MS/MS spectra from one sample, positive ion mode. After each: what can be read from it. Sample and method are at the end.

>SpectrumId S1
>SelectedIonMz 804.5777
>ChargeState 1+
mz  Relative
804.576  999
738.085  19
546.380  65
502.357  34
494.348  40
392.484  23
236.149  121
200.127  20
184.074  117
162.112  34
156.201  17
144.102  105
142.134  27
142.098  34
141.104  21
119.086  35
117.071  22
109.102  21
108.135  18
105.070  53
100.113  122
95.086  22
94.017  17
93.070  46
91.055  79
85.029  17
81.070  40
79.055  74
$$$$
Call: Level 3: DGTS 40:10 | C50H77NO7 | [M+H]+. RT 464 s.
Assigned peaks: 79.055 C6H7+; 81.070 C6H9+; 85.029 C4H5O2+; 91.055 C7H7+; 93.070 C7H9+; 95.086 C7H11+; 100.113 C6H14N+; 105.070 C8H9+; 109.102 C8H13+; 117.071 C9H9+; 119.086 C9H11+; 144.102 C7H14NO2+; 162.112 C7H16NO3+; 236.149 C10H22NO5+; 494.348 C28H48NO6+; 502.357 C30H48NO5+; 546.380 C32H52NO6+; 804.576 C50H78NO7+ precursor

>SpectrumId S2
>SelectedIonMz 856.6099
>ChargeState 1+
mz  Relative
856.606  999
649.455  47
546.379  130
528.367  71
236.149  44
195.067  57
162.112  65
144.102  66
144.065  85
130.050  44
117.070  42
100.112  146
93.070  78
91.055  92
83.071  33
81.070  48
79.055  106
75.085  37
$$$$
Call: [M+H]+ of DGTS 44:12, C54H81NO7 (rule-based lipid annotation). RT 481 s.
Assigned peaks: 79.055 C6H7+; 81.070 C6H9+; 91.055 C7H7+; 93.070 C7H9+; 100.112 C6H14N+; 117.070 C9H9+; 130.050 C5H8NO3+; 144.065 C6H10NO3+; 144.102 C7H14NO2+; 162.112 C7H16NO3+; 195.067 C10H11O4+; 236.149 C10H22NO5+; 528.367 C32H50NO5+; 546.379 C32H52NO6+; 649.455 C44H59NO3+•; 856.606 C54H82NO7+ precursor

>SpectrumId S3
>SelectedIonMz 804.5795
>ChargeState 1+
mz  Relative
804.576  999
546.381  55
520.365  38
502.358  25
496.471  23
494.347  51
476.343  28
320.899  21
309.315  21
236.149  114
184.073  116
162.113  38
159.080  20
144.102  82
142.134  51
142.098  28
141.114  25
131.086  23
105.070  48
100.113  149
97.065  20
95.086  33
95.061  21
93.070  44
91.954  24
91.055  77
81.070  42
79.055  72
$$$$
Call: [M+H]+ of DGTS 40:10, C50H77NO7 (rule-based lipid annotation). RT 456 s.
Assigned peaks: 79.055 C6H7+; 81.070 C6H9+; 91.055 C7H7+; 93.070 C7H9+; 95.086 C7H11+; 97.065 C6H9O+; 100.113 C6H14N+; 105.070 C8H9+; 131.086 C10H11+; 144.102 C7H14NO2+; 159.080 C11H11O+; 162.113 C7H16NO3+; 236.149 C10H22NO5+; 309.315 C21H41O+; 494.347 C28H48NO6+; 502.358 C30H48NO5+; 520.365 C30H50NO6+; 546.381 C32H52NO6+; 804.576 C50H78NO7+ precursor

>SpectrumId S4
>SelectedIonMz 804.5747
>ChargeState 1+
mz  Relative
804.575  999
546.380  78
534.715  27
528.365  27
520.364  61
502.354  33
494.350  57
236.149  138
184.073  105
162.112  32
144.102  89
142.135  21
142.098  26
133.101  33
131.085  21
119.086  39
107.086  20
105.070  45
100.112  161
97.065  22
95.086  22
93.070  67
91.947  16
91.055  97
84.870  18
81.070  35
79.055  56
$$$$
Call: Level 3: DGTS 40:10 | C50H77NO7 | [M+H]+. RT 464 s.
Assigned peaks: 79.055 C6H7+; 81.070 C6H9+; 91.055 C7H7+; 93.070 C7H9+; 95.086 C7H11+; 97.065 C6H9O+; 100.112 C6H14N+; 105.070 C8H9+; 107.086 C8H11+; 119.086 C9H11+; 131.085 C10H11+; 133.101 C10H13+; 144.102 C7H14NO2+; 162.112 C7H16NO3+; 236.149 C10H22NO5+; 494.350 C28H48NO6+; 502.354 C30H48NO5+; 520.364 C30H50NO6+; 528.365 C36H48O3+•; 546.380 C32H52NO6+; 804.575 C50H78NO7+ precursor

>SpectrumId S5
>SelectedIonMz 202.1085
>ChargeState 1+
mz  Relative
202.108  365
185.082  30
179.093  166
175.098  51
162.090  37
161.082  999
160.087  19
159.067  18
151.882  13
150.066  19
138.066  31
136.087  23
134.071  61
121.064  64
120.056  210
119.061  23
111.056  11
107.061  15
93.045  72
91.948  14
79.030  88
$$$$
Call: Ion formula C10H12N5+; adduct and structure open. Estimated probability 0.99. RT 466 s.
Assigned peaks: 79.030 C4H3N2+ (C6H9N3 lost); 93.045 C5H5N2+ (C5H7N3 lost); 120.056 C6H6N3+ (C4H6N2 lost); 134.071 C7H8N3+ (C3H4N2 lost); 161.082 C8H9N4+ (C2H3N lost); 175.098 C9H11N4+ (HCN lost); 202.108 C10H12N5+ precursor

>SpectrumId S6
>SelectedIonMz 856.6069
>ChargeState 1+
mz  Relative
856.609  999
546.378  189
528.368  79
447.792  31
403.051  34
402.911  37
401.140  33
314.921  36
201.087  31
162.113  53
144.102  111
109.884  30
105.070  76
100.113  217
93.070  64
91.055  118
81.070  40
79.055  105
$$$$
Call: Best ion formula, uncertain: C54H82NO7+. RT 478 s.
Assigned peaks: 79.055 C6H7+; 81.070 C6H9+; 91.055 C7H7+; 93.070 C7H9+; 100.113 C6H14N+; 105.070 C8H9+; 144.102 C7H14NO2+; 162.113 C7H16NO3+; 401.140 C25H21O5+; 528.368 C32H50NO5+; 546.378 C32H52NO6+; 856.609 C54H82NO7+ precursor

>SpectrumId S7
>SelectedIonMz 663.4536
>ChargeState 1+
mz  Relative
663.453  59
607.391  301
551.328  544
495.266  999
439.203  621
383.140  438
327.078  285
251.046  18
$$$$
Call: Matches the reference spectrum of Tris(2,4-di-tert-butylphenyl)phosphate. Formula C42H63O4P, ion [M+H]+, structure CC(C)(C)c1ccc(OP(=O)(Oc2ccc(C(C)(C)C)cc2C(C)(C)C)Oc2ccc(C(C)(C)C)cc2C(C)(C)C)c(C(C)(C)C)c1. Compound class: Organic phosphoric acids and derivatives. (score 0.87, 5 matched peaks). RT 459 s.
Assigned peaks: 383.140 C22H24O4P+; 439.203 C26H32O4P+; 495.266 C30H40O4P+ (C12H24 lost); 551.328 C34H48O4P+ (C8H16 lost); 607.391 C38H56O4P+ (C4H8 lost); 663.453 C42H64O4P+ precursor

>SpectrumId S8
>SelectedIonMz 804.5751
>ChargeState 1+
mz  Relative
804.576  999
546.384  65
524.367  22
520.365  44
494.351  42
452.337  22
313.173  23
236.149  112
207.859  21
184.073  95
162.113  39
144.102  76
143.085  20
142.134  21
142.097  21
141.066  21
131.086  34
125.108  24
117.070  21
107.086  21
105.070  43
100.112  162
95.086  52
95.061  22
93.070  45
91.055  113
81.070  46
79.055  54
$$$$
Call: DGTS or DGTA betaine lipid; DGTS 40:10; C50H77NO7; [M+H]+. Sum composition; the individual chains are not resolved. RT 467 s.
Assigned peaks: 79.055 C6H7+; 81.070 C6H9+; 91.055 C7H7+; 93.070 C7H9+; 95.086 C7H11+; 100.112 C6H14N+; 105.070 C8H9+; 107.086 C8H11+; 117.070 C9H9+; 131.086 C10H11+; 143.085 C11H11+; 144.102 C7H14NO2+; 162.113 C7H16NO3+; 236.149 C10H22NO5+; 452.337 C26H46NO5+; 494.351 C28H48NO6+; 520.365 C30H50NO6+; 524.367 C37H48O2+•; 546.384 C32H52NO6+; 804.576 C50H78NO7+ precursor

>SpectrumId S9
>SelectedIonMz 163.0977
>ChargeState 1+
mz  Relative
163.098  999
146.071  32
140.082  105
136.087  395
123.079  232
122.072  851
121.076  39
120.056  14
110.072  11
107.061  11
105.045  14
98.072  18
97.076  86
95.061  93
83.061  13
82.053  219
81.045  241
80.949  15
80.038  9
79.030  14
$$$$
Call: Ion formula C8H11N4+; adduct and structure open. Estimated probability 1.00. RT 469 s.
Assigned peaks: 81.045 C4H5N2+ (C4H6N2 lost); 95.061 C5H7N2+ (C3H4N2 lost); 97.076 C5H9N2+ (C3H2N2 lost); 121.076 C7H9N2+ (CH2N2 lost); 122.072 C6H8N3+ (C2H3N lost); 123.079 C6H9N3+•; 136.087 C7H10N3+ (HCN lost); 163.098 C8H11N4+ precursor

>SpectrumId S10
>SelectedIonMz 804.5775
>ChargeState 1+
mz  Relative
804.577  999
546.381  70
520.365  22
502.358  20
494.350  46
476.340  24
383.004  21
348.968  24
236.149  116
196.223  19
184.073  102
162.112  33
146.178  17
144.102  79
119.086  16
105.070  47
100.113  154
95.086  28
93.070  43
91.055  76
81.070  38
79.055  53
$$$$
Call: DGTS 40:10, C50H77NO7, [M+H]+; DGTS or DGTA betaine lipid by its class-specific fragments. RT 470 s.
Assigned peaks: 79.055 C6H7+; 81.070 C6H9+; 91.055 C7H7+; 93.070 C7H9+; 95.086 C7H11+; 100.113 C6H14N+; 105.070 C8H9+; 119.086 C9H11+; 144.102 C7H14NO2+; 162.112 C7H16NO3+; 236.149 C10H22NO5+; 476.340 C28H46NO5+; 494.350 C28H48NO6+; 520.365 C30H50NO6+; 546.381 C32H52NO6+; 804.577 C50H78NO7+ precursor

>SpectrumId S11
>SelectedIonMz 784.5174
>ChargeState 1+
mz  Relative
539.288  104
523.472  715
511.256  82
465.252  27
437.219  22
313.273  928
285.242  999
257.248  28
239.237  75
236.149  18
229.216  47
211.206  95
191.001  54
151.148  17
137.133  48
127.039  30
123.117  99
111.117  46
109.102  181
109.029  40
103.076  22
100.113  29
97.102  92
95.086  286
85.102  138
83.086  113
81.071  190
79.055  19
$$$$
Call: Likely formula C39H74O12S ([M+NH4]+, ion C39H78NO12S+). Class: Glycerolipids. Estimated probability 0.99. RT 480 s.
Assigned peaks: 81.071 C6H9+; 83.086 C6H11+; 85.102 C6H13+; 95.086 C7H11+; 97.102 C7H13+; 109.102 C8H13+; 111.117 C8H15+; 123.117 C9H15+; 137.133 C10H17+; 191.001 C6H7O5S+; 211.206 C14H27O+; 229.216 C14H29O2+; 239.237 C16H31O+; 285.242 C17H33O3+; 313.273 C19H37O3+; 511.256 C23H43O10S+; 523.472 C33H63O4+; 539.288 C25H47O10S+

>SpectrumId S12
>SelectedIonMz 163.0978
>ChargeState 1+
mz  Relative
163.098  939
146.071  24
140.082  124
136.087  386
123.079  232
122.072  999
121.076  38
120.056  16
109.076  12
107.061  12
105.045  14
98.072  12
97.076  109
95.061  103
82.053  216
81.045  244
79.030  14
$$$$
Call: Ion formula C8H11N4+; adduct and structure open. Estimated probability 1.00. RT 446 s.
Assigned peaks: 81.045 C4H5N2+ (C4H6N2 lost); 95.061 C5H7N2+ (C3H4N2 lost); 97.076 C5H9N2+ (C3H2N2 lost); 122.072 C6H8N3+ (C2H3N lost); 123.079 C6H9N3+•; 136.087 C7H10N3+ (HCN lost); 163.098 C8H11N4+ precursor

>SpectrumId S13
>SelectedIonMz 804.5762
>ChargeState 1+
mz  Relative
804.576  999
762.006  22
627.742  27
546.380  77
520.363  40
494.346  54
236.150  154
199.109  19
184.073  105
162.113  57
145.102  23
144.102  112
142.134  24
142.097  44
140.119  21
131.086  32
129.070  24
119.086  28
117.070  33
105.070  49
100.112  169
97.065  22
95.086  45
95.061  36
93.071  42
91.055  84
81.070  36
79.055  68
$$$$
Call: Level 3: DGTS 40:10 | C50H77NO7 | [M+H]+. RT 456 s.
Assigned peaks: 79.055 C6H7+; 81.070 C6H9+; 91.055 C7H7+; 93.071 C7H9+; 95.086 C7H11+; 97.065 C6H9O+; 100.112 C6H14N+; 105.070 C8H9+; 117.070 C9H9+; 119.086 C9H11+; 129.070 C10H9+; 131.086 C10H11+; 144.102 C7H14NO2+; 145.102 C11H13+; 162.113 C7H16NO3+; 236.150 C10H22NO5+; 494.346 C28H48NO6+; 520.363 C30H50NO6+; 546.380 C32H52NO6+; 804.576 C50H78NO7+ precursor

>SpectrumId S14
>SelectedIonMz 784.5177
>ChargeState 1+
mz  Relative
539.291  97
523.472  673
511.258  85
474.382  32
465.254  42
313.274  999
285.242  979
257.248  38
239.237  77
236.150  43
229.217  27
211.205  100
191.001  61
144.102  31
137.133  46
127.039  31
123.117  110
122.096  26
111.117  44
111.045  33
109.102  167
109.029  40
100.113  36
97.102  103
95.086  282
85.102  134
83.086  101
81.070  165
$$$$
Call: Likely formula C39H74O12S ([M+NH4]+, ion C39H78NO12S+). Class: Glycerolipids. Estimated probability 0.99. RT 468 s.
Assigned peaks: 81.070 C6H9+; 83.086 C6H11+; 85.102 C6H13+; 95.086 C7H11+; 97.102 C7H13+; 109.029 C6H5O2+; 109.102 C8H13+; 111.117 C8H15+; 123.117 C9H15+; 137.133 C10H17+; 191.001 C6H7O5S+; 211.205 C14H27O+; 236.150 C10H22NO5+; 239.237 C16H31O+; 285.242 C17H33O3+; 313.274 C19H37O3+; 465.254 C22H41O8S+; 511.258 C23H43O10S+; 523.472 C33H63O4+; 539.291 C25H47O10S+

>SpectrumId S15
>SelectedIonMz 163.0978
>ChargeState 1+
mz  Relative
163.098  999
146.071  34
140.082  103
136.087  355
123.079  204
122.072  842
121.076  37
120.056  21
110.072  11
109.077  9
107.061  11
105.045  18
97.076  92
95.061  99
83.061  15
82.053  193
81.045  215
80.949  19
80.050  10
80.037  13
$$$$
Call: Ion formula C8H11N4+; adduct and structure open. Estimated probability 1.00. RT 475 s.
Assigned peaks: 81.045 C4H5N2+ (C4H6N2 lost); 95.061 C5H7N2+ (C3H4N2 lost); 97.076 C5H9N2+ (C3H2N2 lost); 121.076 C7H9N2+ (CH2N2 lost); 122.072 C6H8N3+ (C2H3N lost); 123.079 C6H9N3+•; 136.087 C7H10N3+ (HCN lost); 146.071 C8H8N3+ (NH3 lost); 163.098 C8H11N4+ precursor

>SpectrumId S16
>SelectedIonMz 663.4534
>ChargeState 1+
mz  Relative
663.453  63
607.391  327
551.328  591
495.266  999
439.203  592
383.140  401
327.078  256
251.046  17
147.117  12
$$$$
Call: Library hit: Tris(2,4-di-tert-butylphenyl)phosphate; C42H63O4P; [M+H]+; CC(C)(C)c1ccc(OP(=O)(Oc2ccc(C(C)(C)C)cc2C(C)(C)C)Oc2ccc(C(C)(C)C)cc2C(C)(C)C)c(C(C)(C)C)c1. Compound class: Organic phosphoric acids and derivatives. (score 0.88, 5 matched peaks). RT 454 s.
Assigned peaks: 383.140 C22H24O4P+; 439.203 C26H32O4P+; 495.266 C30H40O4P+ (C12H24 lost); 551.328 C34H48O4P+ (C8H16 lost); 607.391 C38H56O4P+ (C4H8 lost); 663.453 C42H64O4P+ precursor

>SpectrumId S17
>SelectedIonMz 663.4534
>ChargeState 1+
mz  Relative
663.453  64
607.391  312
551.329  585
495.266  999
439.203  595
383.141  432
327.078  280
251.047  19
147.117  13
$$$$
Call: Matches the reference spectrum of Tris(2,4-di-tert-butylphenyl)phosphate. Formula C42H63O4P, ion [M+H]+, structure CC(C)(C)c1ccc(OP(=O)(Oc2ccc(C(C)(C)C)cc2C(C)(C)C)Oc2ccc(C(C)(C)C)cc2C(C)(C)C)c(C(C)(C)C)c1. Compound class: Organic acids and derivatives / Organic phosphoric acids and derivatives. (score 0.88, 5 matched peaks). RT 465 s.
Assigned peaks: 383.141 C22H24O4P+; 439.203 C26H32O4P+; 495.266 C30H40O4P+ (C12H24 lost); 551.329 C34H48O4P+ (C8H16 lost); 607.391 C38H56O4P+ (C4H8 lost); 663.453 C42H64O4P+ precursor

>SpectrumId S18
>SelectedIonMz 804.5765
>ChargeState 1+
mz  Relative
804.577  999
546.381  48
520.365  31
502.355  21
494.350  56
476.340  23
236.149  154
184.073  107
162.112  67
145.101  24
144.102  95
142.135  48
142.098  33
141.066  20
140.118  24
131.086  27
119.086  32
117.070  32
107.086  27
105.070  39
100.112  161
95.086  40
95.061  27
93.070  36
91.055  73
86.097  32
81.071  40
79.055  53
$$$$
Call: Fragments are those of a DGTS or DGTA betaine lipid. Mass fits DGTS 40:10, C50H77NO7, as [M+H]+. RT 457 s.
Assigned peaks: 79.055 C6H7+; 81.071 C6H9+; 91.055 C7H7+; 93.070 C7H9+; 95.086 C7H11+; 100.112 C6H14N+; 105.070 C8H9+; 107.086 C8H11+; 117.070 C9H9+; 119.086 C9H11+; 131.086 C10H11+; 144.102 C7H14NO2+; 145.101 C11H13+; 162.112 C7H16NO3+; 236.149 C10H22NO5+; 476.340 C28H46NO5+; 494.350 C28H48NO6+; 502.355 C30H48NO5+; 520.365 C30H50NO6+; 546.381 C32H52NO6+; 804.577 C50H78NO7+ precursor

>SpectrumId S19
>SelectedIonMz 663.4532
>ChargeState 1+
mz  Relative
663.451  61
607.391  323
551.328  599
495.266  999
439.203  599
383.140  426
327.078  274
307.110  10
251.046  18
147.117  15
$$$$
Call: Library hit: Tris(2,4-di-tert-butylphenyl)phosphate; C42H63O4P; [M+H]+; CC(C)(C)c1ccc(OP(=O)(Oc2ccc(C(C)(C)C)cc2C(C)(C)C)Oc2ccc(C(C)(C)C)cc2C(C)(C)C)c(C(C)(C)C)c1. Belongs to Organic phosphoric acids and derivatives. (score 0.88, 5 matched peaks). RT 477 s.
Assigned peaks: 383.140 C22H24O4P+; 439.203 C26H32O4P+; 495.266 C30H40O4P+ (C12H24 lost); 551.328 C34H48O4P+ (C8H16 lost); 607.391 C38H56O4P+ (C4H8 lost); 663.451 C42H64O4P+ precursor

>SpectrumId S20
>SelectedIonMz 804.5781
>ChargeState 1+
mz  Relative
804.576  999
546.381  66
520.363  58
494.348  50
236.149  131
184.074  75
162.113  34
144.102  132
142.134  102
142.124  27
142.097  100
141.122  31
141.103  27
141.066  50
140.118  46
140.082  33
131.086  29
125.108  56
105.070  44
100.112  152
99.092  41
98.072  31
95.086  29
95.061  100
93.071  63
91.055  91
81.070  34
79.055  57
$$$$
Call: Level 3: DGTS 40:10 | C50H77NO7 | [M+H]+. Sum composition; the individual chains are not resolved. RT 448 s.
Assigned peaks: 79.055 C6H7+; 81.070 C6H9+; 91.055 C7H7+; 93.071 C7H9+; 95.086 C7H11+; 100.112 C6H14N+; 105.070 C8H9+; 131.086 C10H11+; 142.124 C8H16NO+; 144.102 C7H14NO2+; 162.113 C7H16NO3+; 236.149 C10H22NO5+; 494.348 C28H48NO6+; 520.363 C30H50NO6+; 546.381 C32H52NO6+; 804.576 C50H78NO7+ precursor

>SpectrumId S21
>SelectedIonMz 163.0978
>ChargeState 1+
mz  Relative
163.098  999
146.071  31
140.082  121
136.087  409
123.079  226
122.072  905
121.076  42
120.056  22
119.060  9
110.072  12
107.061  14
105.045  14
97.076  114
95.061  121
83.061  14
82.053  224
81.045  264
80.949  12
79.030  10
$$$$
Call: Ion formula C8H11N4+; adduct and structure open. Estimated probability 1.00. RT 462 s.
Assigned peaks: 81.045 C4H5N2+ (C4H6N2 lost); 95.061 C5H7N2+ (C3H4N2 lost); 97.076 C5H9N2+ (C3H2N2 lost); 121.076 C7H9N2+ (CH2N2 lost); 122.072 C6H8N3+ (C2H3N lost); 123.079 C6H9N3+•; 136.087 C7H10N3+ (HCN lost); 163.098 C8H11N4+ precursor

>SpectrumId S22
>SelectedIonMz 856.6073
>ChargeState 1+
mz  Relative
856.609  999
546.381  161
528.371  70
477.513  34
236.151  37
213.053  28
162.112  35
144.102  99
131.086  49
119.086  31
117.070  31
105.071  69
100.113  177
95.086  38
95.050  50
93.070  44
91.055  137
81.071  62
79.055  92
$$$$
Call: DGTS 44:12, C54H81NO7, [M+H]+; DGTS or DGTA betaine lipid by its class-specific fragments. RT 475 s.
Assigned peaks: 79.055 C6H7+; 81.071 C6H9+; 91.055 C7H7+; 93.070 C7H9+; 95.050 C6H7O+; 95.086 C7H11+; 100.113 C6H14N+; 105.071 C8H9+; 117.070 C9H9+; 119.086 C9H11+; 131.086 C10H11+; 144.102 C7H14NO2+; 236.151 C10H22NO5+; 528.371 C32H50NO5+; 546.381 C32H52NO6+; 856.609 C54H82NO7+ precursor

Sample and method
MS platform: Q Exactive
Run type: blank
Data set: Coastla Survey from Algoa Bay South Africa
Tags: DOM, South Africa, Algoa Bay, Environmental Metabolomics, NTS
